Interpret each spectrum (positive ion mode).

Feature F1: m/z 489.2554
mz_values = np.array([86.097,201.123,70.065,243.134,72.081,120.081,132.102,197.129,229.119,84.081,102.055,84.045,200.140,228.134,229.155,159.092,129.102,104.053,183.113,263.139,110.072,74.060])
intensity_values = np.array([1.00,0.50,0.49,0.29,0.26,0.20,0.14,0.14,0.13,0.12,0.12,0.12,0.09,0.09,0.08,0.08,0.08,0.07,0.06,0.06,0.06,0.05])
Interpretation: The ion is C21H37N4O9+. Likely class: Polypeptides. Retention time: 149 s.
Annotated peaks: 70.065 = C4H8N+ | 72.081 = C4H10N+ | 74.060 = C3H8NO+ | 84.045 = C4H6NO+ | 84.081 = C5H10N+ | 86.097 = C5H12N+ | 102.055 = C4H8NO2+ | 110.072 = C5H8N3+ | 132.102 = C6H14NO2+ | 159.092 = C10H11N2+ | 183.113 = C9H15N2O2+ | 197.129 = C10H17N2O2+ | 200.140 = C9H18N3O2+ | 201.123 = C9H17N2O3+ | 228.134 = C10H18N3O3+ | 229.119 = C10H17N2O4+ | 229.155 = C11H21N2O3+ | 243.134 = C11H19N2O4+ | 263.139 = C14H19N2O3+

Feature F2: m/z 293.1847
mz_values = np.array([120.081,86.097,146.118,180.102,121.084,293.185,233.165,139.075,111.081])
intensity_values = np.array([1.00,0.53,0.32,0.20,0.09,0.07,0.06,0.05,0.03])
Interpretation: Ion C16H25N2O3+, likely [M+H]+ of C16H24N2O3; structure open. Likely class: Carboxylic acids and derivatives. Retention time: 169 s.
Annotated peaks: 86.097 = C5H12N+ | 139.075 = C8H11O2+ | 146.118 = C7H16NO2+ | 180.102 = C10H14NO2+ | 233.165 = C14H21N2O+ | 293.185 = C16H25N2O3+ precursor
Ranked candidates for C16H24N2O3 [M+H]+: COC(=O)C(CC(C)C)NC(=O)C(N)Cc1ccccc1 (46%) | COC(=O)C(Cc1ccccc1)NC(=O)C(N)CC(C)C (7%) | CCC(C)C(NC(=O)C(N)Cc1ccccc1)C(=O)OC (in silico) (3%) | not listed (44%)

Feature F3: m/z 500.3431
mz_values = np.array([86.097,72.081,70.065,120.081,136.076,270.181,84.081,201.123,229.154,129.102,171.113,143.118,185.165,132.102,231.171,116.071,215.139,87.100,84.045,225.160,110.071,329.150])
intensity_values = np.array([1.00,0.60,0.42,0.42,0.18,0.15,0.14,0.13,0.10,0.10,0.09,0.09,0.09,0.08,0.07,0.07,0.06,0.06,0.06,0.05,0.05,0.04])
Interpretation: Ion C24H46N5O6+, likely [M+H]+ of C24H45N5O6; structure open. Likely class: Polypeptides. Retention time: 165 s.
Annotated peaks: 70.065 = C4H8N+ | 72.081 = C4H10N+ | 84.045 = C4H6NO+ | 84.081 = C5H10N+ | 86.097 = C5H12N+ | 110.071 = C5H8N3+ | 116.071 = C5H10NO2+ | 132.102 = C6H14NO2+ | 136.076 = C8H10NO+ | 143.118 = C7H15N2O+ | 171.113 = C8H15N2O2+ | 185.165 = C10H21N2O+ | 201.123 = C9H17N2O3+ | 215.139 = C10H19N2O3+ | 225.160 = C12H21N2O2+ | 229.154 = C11H21N2O3+ | 231.171 = C11H23N2O3+ | 270.181 = C13H24N3O3+

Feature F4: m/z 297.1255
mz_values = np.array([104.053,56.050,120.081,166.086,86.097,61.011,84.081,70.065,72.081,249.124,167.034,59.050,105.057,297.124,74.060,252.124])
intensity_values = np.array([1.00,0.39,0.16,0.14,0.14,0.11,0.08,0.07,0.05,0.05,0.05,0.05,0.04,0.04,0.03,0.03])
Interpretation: H-Met-Phe-OH, C14H20N2O3S, [M+H]+, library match (level 2). SMILES CSCCC(N)C(=O)NC(Cc1ccccc1)C(=O)O. Retention time: 150 s.
Annotated peaks: 56.050 = C3H6N+ | 59.050 = C3H7O+ | 61.011 = C2H5S+ | 70.065 = C4H8N+ | 72.081 = C4H10N+ | 74.060 = C3H8NO+ | 84.081 = C5H10N+ | 86.097 = C5H12N+ | 104.053 = C4H10NS+ | 166.086 = C9H12NO2+ | 249.124 = C13H17N2O3+ | 297.124 = C14H21N2O3S+ precursor

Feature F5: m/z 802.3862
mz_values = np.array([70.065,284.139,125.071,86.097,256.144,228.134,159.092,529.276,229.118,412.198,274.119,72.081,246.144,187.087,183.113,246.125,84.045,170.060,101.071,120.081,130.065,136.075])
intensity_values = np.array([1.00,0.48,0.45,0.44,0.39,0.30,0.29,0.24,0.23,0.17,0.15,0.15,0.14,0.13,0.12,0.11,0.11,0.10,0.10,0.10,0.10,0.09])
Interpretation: Ion C40H52N9O9+, likely [M+H]+ of C40H51N9O9; structure open. Retention time: 193 s.
Annotated peaks: 70.065 = C4H8N+ | 72.081 = C4H10N+ | 84.045 = C4H6NO+ | 86.097 = C5H12N+ | 101.071 = C4H9N2O+ | 125.071 = C6H9N2O+ | 130.065 = C9H8N+ | 136.075 = C8H10NO+ | 159.092 = C10H11N2+ | 170.060 = C11H8NO+ | 183.113 = C9H15N2O2+ | 187.087 = C11H11N2O+ | 228.134 = C10H18N3O3+ | 229.118 = C10H17N2O4+ | 246.144 = C10H20N3O4+ | 256.144 = C15H18N3O+ | 274.119 = C14H16N3O3+ | 284.139 = C16H18N3O2+
Ranked candidates for C40H51N9O9 [M+H]+: CC(C)C(NC(=O)C(CCC(N)=O)NC(=O)C(Cc1c[nH]c2ccccc12)NC(=O)C1CCCN1C(=O)C(Cc1c[nH]c2ccccc12)NC(=O)C(N)CO)C(=O)O (in silico) (12%) | not listed (88%)

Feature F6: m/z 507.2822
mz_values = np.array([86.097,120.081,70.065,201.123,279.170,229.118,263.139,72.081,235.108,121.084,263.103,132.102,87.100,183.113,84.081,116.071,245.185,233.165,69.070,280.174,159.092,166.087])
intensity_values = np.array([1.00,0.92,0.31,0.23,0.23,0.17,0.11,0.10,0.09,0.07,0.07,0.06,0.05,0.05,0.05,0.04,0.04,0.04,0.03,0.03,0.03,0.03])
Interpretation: Ion C25H39N4O7+, likely [M+H]+ of C25H38N4O7; structure open. Retention time: 178 s.
Annotated peaks: 70.065 = C4H8N+ | 72.081 = C4H10N+ | 84.081 = C5H10N+ | 86.097 = C5H12N+ | 132.102 = C6H14NO2+ | 183.113 = C9H15N2O2+ | 201.123 = C9H17N2O3+ | 229.118 = C10H17N2O4+ | 235.108 = C12H15N2O3+ | 263.103 = C13H15N2O4+ | 263.139 = C14H19N2O3+ | 279.170 = C15H23N2O3+

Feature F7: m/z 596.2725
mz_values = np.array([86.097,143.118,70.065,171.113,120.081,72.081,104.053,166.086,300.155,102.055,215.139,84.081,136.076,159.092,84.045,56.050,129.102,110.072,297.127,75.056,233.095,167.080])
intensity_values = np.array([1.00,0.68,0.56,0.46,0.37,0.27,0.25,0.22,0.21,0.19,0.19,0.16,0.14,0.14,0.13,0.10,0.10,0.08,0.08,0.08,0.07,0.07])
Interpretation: The ion is C27H42N5O8S+. Likely class: Polypeptides. Retention time: 171 s.
Annotated peaks: 56.050 = C3H6N+ | 70.065 = C4H8N+ | 72.081 = C4H10N+ | 75.056 = C2H7N2O+ | 84.045 = C4H6NO+ | 84.081 = C5H10N+ | 86.097 = C5H12N+ | 102.055 = C4H8NO2+ | 104.053 = C4H10NS+ | 110.072 = C5H8N3+ | 136.076 = C8H10NO+ | 143.118 = C7H15N2O+ | 159.092 = C10H11N2+ | 166.086 = C9H12NO2+ | 171.113 = C8H15N2O2+ | 215.139 = C10H19N2O3+ | 300.155 = C13H22N3O5+

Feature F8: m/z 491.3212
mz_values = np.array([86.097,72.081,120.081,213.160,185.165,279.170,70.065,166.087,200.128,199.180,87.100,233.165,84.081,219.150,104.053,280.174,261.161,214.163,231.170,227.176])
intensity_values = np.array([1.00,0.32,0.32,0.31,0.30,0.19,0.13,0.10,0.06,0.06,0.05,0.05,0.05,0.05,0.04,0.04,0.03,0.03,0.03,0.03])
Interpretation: Ion C26H43N4O5+, likely [M+H]+ of C26H42N4O5; structure open. Likely class: Polypeptides. Retention time: 189 s.
Annotated peaks: 70.065 = C4H8N+ | 72.081 = C4H10N+ | 84.081 = C5H10N+ | 86.097 = C5H12N+ | 166.087 = C9H12NO2+ | 185.165 = C10H21N2O+ | 199.180 = C11H23N2O+ | 200.128 = C10H18NO3+ | 213.160 = C11H21N2O2+ | 219.150 = C13H19N2O+ | 233.165 = C14H21N2O+ | 279.170 = C15H23N2O3+

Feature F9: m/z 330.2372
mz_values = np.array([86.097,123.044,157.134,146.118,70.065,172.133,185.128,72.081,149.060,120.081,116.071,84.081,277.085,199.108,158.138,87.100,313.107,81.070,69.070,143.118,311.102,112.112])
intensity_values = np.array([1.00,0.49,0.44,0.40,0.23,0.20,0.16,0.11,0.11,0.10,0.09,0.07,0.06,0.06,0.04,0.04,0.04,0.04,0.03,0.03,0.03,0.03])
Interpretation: Ion C16H32N3O4+, likely [M+H]+ of C16H31N3O4; structure open. Retention time: 170 s.
Annotated peaks: 70.065 = C4H8N+ | 72.081 = C4H10N+ | 84.081 = C5H10N+ | 86.097 = C5H12N+ | 116.071 = C5H10NO2+ | 123.044 = C7H7O2+ | 146.118 = C7H16NO2+ | 149.060 = C9H9O2+ | 157.134 = C8H17N2O+ | 172.133 = C9H18NO2+ | 185.128 = C9H17N2O2+ | 199.108 = C9H15N2O3+

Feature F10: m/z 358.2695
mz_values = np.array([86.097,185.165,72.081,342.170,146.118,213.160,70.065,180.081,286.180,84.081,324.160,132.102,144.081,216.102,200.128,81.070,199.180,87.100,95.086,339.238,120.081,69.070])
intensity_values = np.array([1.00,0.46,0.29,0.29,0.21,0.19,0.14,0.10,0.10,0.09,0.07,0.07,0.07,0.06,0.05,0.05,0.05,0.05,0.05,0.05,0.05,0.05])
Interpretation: Ion C18H36N3O4+, likely [M+H]+ of C18H35N3O4; structure open. Likely class: Polypeptides. Retention time: 180 s.
Annotated peaks: 69.070 = C5H9+ | 70.065 = C4H8N+ | 72.081 = C4H10N+ | 81.070 = C6H9+ | 84.081 = C5H10N+ | 86.097 = C5H12N+ | 95.086 = C7H11+ | 132.102 = C6H14NO2+ | 144.081 = C10H10N+ | 146.118 = C7H16NO2+ | 180.081 = C13H10N+ | 185.165 = C10H21N2O+ | 199.180 = C11H23N2O+ | 200.128 = C10H18NO3+ | 213.160 = C11H21N2O2+

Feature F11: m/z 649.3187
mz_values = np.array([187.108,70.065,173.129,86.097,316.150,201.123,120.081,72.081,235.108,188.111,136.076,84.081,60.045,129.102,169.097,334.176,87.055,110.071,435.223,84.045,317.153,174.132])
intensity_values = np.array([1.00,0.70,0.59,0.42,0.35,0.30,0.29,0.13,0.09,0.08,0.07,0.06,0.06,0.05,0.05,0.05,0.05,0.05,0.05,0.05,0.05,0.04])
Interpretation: Ion C30H45N6O10+, likely [M+H]+ of C30H44N6O10; structure open. Likely class: Polypeptides. Retention time: 156 s.
Annotated peaks: 60.045 = C2H6NO+ | 70.065 = C4H8N+ | 72.081 = C4H10N+ | 84.045 = C4H6NO+ | 84.081 = C5H10N+ | 86.097 = C5H12N+ | 87.055 = C3H7N2O+ | 110.071 = C5H8N3+ | 136.076 = C8H10NO+ | 169.097 = C8H13N2O2+ | 173.129 = C8H17N2O2+ | 187.108 = C8H15N2O3+ | 201.123 = C9H17N2O3+ | 235.108 = C12H15N2O3+ | 316.150 = C13H22N3O6+ | 334.176 = C17H24N3O4+
Ranked candidates for C30H44N6O10 [M+H]+: CC(C)CC(NC(=O)C(N)CO)C(=O)NC(CC(=O)O)C(=O)NC(Cc1ccccc1)C(=O)N1CCCC1C(=O)NC(C)C(=O)O (in silico) (17%) | not listed (83%)

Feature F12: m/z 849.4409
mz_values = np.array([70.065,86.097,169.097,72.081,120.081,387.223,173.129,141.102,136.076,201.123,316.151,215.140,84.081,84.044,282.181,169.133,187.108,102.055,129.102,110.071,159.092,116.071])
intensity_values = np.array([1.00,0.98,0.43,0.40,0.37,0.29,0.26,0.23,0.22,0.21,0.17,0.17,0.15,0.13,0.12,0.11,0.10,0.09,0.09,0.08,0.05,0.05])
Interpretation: The ion is C39H61N8O13+. Likely class: Polypeptides. Retention time: 179 s.
Annotated peaks: 70.065 = C4H8N+ | 72.081 = C4H10N+ | 84.044 = C4H6NO+ | 84.081 = C5H10N+ | 86.097 = C5H12N+ | 102.055 = C4H8NO2+ | 110.071 = C5H8N3+ | 116.071 = C5H10NO2+ | 136.076 = C8H10NO+ | 141.102 = C7H13N2O+ | 159.092 = C10H11N2+ | 169.097 = C8H13N2O2+ | 169.133 = C9H17N2O+ | 173.129 = C8H17N2O2+ | 187.108 = C8H15N2O3+ | 201.123 = C9H17N2O3+ | 215.140 = C10H19N2O3+ | 282.181 = C14H24N3O3+

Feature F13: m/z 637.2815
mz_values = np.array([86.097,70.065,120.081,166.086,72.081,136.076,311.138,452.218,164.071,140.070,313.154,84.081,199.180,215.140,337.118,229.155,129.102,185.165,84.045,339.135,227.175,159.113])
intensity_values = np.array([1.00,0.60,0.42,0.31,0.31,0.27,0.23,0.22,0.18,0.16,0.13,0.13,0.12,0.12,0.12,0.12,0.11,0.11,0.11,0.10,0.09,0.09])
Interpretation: Ion C33H41N4O9+, likely [M+H]+ of C33H40N4O9; structure open. Likely class: Tetrapyrroles and derivatives. Retention time: 160 s.
Annotated peaks: 70.065 = C4H8N+ | 72.081 = C4H10N+ | 84.045 = C4H6NO+ | 84.081 = C5H10N+ | 86.097 = C5H12N+ | 136.076 = C8H10NO+ | 140.070 = C7H10NO2+ | 159.113 = C7H15N2O2+ | 164.071 = C9H10NO2+ | 166.086 = C9H12NO2+ | 185.165 = C10H21N2O+ | 199.180 = C11H23N2O+ | 215.140 = C10H19N2O3+ | 227.175 = C12H23N2O2+ | 229.155 = C11H21N2O3+ | 311.138 = C18H19N2O3+ | 313.154 = C18H21N2O3+ | 337.118 = C19H17N2O4+ | 339.135 = C19H19N2O4+ | 452.218 = C25H30N3O5+

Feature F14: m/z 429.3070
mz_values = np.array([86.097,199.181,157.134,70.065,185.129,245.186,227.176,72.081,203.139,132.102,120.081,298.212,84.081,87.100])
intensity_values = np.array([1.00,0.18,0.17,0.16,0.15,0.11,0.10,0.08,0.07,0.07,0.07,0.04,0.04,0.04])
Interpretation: Ion C21H41N4O5+, likely [M+H]+ of C21H40N4O5; structure open. Likely class: Polypeptides. Retention time: 165 s.
Annotated peaks: 70.065 = C4H8N+ | 72.081 = C4H10N+ | 84.081 = C5H10N+ | 86.097 = C5H12N+ | 132.102 = C6H14NO2+ | 157.134 = C8H17N2O+ | 185.129 = C9H17N2O2+ | 199.181 = C11H23N2O+ | 203.139 = C9H19N2O3+ | 227.176 = C12H23N2O2+ | 245.186 = C12H25N2O3+ | 298.212 = C15H28N3O3+

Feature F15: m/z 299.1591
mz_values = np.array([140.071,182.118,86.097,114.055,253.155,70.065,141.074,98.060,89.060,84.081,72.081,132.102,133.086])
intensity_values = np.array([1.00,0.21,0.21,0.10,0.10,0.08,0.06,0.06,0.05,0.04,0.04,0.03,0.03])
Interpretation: Ion C14H23N2O5+, likely [M+H]+ of C14H22N2O5; structure open. Retention time: 157 s.
Annotated peaks: 70.065 = C4H8N+ | 72.081 = C4H10N+ | 84.081 = C5H10N+ | 86.097 = C5H12N+ | 89.060 = C4H9O2+ | 98.060 = C5H8NO+ | 114.055 = C5H8NO2+ | 140.071 = C7H10NO2+ | 182.118 = C10H16NO2+ | 253.155 = C13H21N2O3+

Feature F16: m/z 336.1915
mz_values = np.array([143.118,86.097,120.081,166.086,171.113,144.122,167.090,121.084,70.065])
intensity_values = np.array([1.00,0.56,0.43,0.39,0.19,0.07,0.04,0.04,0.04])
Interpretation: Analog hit: H-Leu-Phe-OH | CC(C)CC(N)C(=O)NC(Cc1ccccc1)C(=O)O | [M+H]+ | delta +57.0215 | +C2H3NO. (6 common, 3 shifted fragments) That gives C17H25N3O4 ([M+H]+). The link is tentative. Retention time: 154 s.
Annotated peaks: 70.065 = C4H8N+ | 86.097 = C5H12N+ | 143.118 = C7H15N2O+ | 166.086 = C9H12NO2+

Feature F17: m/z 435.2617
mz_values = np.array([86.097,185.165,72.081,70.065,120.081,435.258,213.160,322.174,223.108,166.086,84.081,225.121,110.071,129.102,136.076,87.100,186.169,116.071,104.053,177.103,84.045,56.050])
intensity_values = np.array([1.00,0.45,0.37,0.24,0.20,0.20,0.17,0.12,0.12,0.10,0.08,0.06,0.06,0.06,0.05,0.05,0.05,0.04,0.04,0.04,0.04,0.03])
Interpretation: Ion C22H35N4O5+, likely [M+H]+ of C22H34N4O5; structure open. Likely class: Polypeptides. Retention time: 152 s.
Annotated peaks: 70.065 = C4H8N+ | 72.081 = C4H10N+ | 84.081 = C5H10N+ | 86.097 = C5H12N+ | 110.071 = C5H8N3+ | 116.071 = C5H10NO2+ | 136.076 = C8H10NO+ | 166.086 = C9H12NO2+ | 185.165 = C10H21N2O+ | 213.160 = C11H21N2O2+ | 223.108 = C11H15N2O3+ | 435.258 = C22H35N4O5+ precursor

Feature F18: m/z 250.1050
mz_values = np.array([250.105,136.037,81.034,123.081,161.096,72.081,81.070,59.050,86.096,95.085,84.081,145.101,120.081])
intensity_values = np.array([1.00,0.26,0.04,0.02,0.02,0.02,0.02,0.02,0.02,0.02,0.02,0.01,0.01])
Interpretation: Ion C11H17NNaO4+, likely [M+Na]+ of C11H17NO4; structure open. Retention time: 169 s.
Annotated peaks: 59.050 = C3H7O+ | 72.081 = C4H10N+ | 81.034 = C5H5O+ | 81.070 = C6H9+ | 84.081 = C5H10N+ | 86.096 = C5H12N+ | 95.085 = C7H11+ | 123.081 = C8H11O+ | 136.037 = C5H7NNaO2+ | 161.096 = C11H13O+ | 250.105 = C11H17NNaO4+ precursor

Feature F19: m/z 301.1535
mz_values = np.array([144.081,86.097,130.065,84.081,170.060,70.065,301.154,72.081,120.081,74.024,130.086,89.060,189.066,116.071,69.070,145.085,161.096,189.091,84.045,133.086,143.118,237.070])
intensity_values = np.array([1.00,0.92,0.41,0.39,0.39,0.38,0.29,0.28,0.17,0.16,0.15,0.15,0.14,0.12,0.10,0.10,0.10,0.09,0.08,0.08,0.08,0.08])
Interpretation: The ion is C17H21N2O3+. Retention time: 152 s.
Annotated peaks: 69.070 = C5H9+ | 70.065 = C4H8N+ | 72.081 = C4H10N+ | 74.024 = C2H4NO2+ | 84.045 = C4H6NO+ | 84.081 = C5H10N+ | 86.097 = C5H12N+ | 116.071 = C5H10NO2+ | 130.065 = C9H8N+ | 130.086 = C6H12NO2+ | 143.118 = C7H15N2O+ | 144.081 = C10H10N+ | 161.096 = C11H13O+ | 170.060 = C11H8NO+ | 189.066 = C10H9N2O2+ | 189.091 = C12H13O2+ | 301.154 = C17H21N2O3+ precursor

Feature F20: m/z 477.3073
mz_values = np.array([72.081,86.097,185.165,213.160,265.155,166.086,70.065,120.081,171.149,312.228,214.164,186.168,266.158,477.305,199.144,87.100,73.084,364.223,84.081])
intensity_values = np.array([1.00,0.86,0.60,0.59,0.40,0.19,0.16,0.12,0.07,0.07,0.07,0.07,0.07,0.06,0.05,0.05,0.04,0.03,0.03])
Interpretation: Ion C25H41N4O5+, likely [M+H]+ of C25H40N4O5; structure open. Likely class: Polypeptides. Retention time: 171 s.
Annotated peaks: 70.065 = C4H8N+ | 72.081 = C4H10N+ | 86.097 = C5H12N+ | 166.086 = C9H12NO2+ | 171.149 = C9H19N2O+ | 185.165 = C10H21N2O+ | 199.144 = C10H19N2O2+ | 213.160 = C11H21N2O2+ | 265.155 = C14H21N2O3+ | 312.228 = C16H30N3O3+ | 477.305 = C25H41N4O5+ precursor
Ranked candidates for C25H40N4O5 [M+H]+: CCC(C)C(N)C(=O)NC(C(=O)NC(C(=O)NC(Cc1ccccc1)C(=O)O)C(C)C)C(C)C (in silico) (19%) | CC(C)CC(N)C(=O)NC(C(=O)NC(C(=O)NC(Cc1ccccc1)C(=O)O)C(C)C)C(C)C (in silico) (3%) | not listed (78%)

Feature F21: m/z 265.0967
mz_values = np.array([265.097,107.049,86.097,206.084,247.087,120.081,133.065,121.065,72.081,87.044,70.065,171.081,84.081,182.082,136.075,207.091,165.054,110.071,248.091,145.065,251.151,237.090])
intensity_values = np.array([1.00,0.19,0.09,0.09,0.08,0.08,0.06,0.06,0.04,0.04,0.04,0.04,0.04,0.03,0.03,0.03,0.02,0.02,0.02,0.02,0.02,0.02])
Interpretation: Best ion formula, uncertain: C16H13N2O2+. Retention time: 160 s.
Annotated peaks: 87.044 = C4H7O2+ | 107.049 = C7H7O+ | 121.065 = C8H9O+ | 133.065 = C9H9O+ | 145.065 = C10H9O+ | 171.081 = C12H11O+ | 206.084 = C14H10N2+• | 207.091 = C14H11N2+ | 247.087 = C16H11N2O+ | 265.097 = C16H13N2O2+ precursor
Ranked candidates for C16H12N2O2 [M+H]+: Perlolyrine, OCc1ccc(-c2nccc3c2[nH]c2ccccc23)o1 (10%) | OCc1ccc(-c2nccc3[nH]c4ccccc4c23)o1 (4%) | not listed (86%)

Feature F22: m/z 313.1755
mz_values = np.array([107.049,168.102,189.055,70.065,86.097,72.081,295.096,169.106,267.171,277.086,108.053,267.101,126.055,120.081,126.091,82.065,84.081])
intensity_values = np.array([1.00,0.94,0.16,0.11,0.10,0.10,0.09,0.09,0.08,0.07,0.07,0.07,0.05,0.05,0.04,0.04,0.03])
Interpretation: Ion C15H25N2O5+, likely [M+H]+ of C15H24N2O5; structure open. Likely class: Carboxylic acids and derivatives. Retention time: 167 s.
Annotated peaks: 70.065 = C4H8N+ | 72.081 = C4H10N+ | 82.065 = C5H8N+ | 86.097 = C5H12N+ | 107.049 = C7H7O+ | 126.055 = C6H8NO2+ | 126.091 = C7H12NO+ | 168.102 = C9H14NO2+ | 267.171 = C14H23N2O3+

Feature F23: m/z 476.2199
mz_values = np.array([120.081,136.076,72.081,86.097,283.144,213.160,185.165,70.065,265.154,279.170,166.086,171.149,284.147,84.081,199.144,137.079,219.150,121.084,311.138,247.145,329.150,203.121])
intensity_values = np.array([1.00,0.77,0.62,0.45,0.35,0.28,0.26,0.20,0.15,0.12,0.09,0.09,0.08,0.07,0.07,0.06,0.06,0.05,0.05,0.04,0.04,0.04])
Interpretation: Ion C27H30N3O5+, likely [M+H]+ of C27H29N3O5; structure open. Retention time: 176 s.
Annotated peaks: 70.065 = C4H8N+ | 72.081 = C4H10N+ | 84.081 = C5H10N+ | 86.097 = C5H12N+ | 136.076 = C8H10NO+ | 166.086 = C9H12NO2+ | 171.149 = C9H19N2O+ | 185.165 = C10H21N2O+ | 199.144 = C10H19N2O2+ | 213.160 = C11H21N2O2+ | 219.150 = C13H19N2O+ | 247.145 = C14H19N2O2+ | 265.154 = C14H21N2O3+ | 279.170 = C15H23N2O3+ | 283.144 = C17H19N2O2+ | 311.138 = C18H19N2O3+
Ranked candidates for C27H29N3O5 [M+H]+: Phe-Tyr-Phe, NC(Cc1ccccc1)C(=O)NC(Cc1ccc(O)cc1)C(=O)NC(Cc1ccccc1)C(=O)O (47%) | Phe-Phe-Tyr, NC(Cc1ccccc1)C(=O)NC(Cc1ccccc1)C(=O)NC(Cc1ccc(O)cc1)C(=O)O (10%) | Tyr-Phe-Phe, NC(Cc1ccc(O)cc1)C(=O)NC(Cc1ccccc1)C(=O)NC(Cc1ccccc1)C(=O)O (9%) | not listed (34%)

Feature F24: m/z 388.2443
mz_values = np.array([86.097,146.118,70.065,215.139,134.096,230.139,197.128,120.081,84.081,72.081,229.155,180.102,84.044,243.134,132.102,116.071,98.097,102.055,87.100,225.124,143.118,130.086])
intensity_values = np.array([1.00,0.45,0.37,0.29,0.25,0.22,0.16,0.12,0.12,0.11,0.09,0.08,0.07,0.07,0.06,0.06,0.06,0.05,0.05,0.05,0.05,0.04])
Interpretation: Ion C18H34N3O6+, likely [M+H]+ of C18H33N3O6; structure open. Retention time: 170 s.
Annotated peaks: 70.065 = C4H8N+ | 72.081 = C4H10N+ | 84.044 = C4H6NO+ | 84.081 = C5H10N+ | 86.097 = C5H12N+ | 98.097 = C6H12N+ | 102.055 = C4H8NO2+ | 116.071 = C5H10NO2+ | 130.086 = C6H12NO2+ | 132.102 = C6H14NO2+ | 134.096 = C9H12N+ | 143.118 = C7H15N2O+ | 146.118 = C7H16NO2+ | 180.102 = C10H14NO2+ | 197.128 = C10H17N2O2+ | 215.139 = C10H19N2O3+ | 225.124 = C11H17N2O3+ | 229.155 = C11H21N2O3+ | 230.139 = C11H20NO4+ | 243.134 = C11H19N2O4+

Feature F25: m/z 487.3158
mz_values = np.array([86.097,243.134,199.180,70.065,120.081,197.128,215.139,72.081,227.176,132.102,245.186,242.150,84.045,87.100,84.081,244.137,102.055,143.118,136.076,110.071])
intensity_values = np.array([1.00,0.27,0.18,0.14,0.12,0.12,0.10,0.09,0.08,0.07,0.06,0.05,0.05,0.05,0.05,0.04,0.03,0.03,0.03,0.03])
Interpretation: The ion is C23H43N4O7+. Retention time: 163 s.
Annotated peaks: 70.065 = C4H8N+ | 72.081 = C4H10N+ | 84.045 = C4H6NO+ | 84.081 = C5H10N+ | 86.097 = C5H12N+ | 132.102 = C6H14NO2+ | 197.128 = C10H17N2O2+ | 199.180 = C11H23N2O+ | 215.139 = C10H19N2O3+ | 227.176 = C12H23N2O2+ | 242.150 = C11H20N3O3+ | 243.134 = C11H19N2O4+ | 245.186 = C12H25N2O3+

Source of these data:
Organism or sample type: Mus musculus
Instrument: Q Exactive
Study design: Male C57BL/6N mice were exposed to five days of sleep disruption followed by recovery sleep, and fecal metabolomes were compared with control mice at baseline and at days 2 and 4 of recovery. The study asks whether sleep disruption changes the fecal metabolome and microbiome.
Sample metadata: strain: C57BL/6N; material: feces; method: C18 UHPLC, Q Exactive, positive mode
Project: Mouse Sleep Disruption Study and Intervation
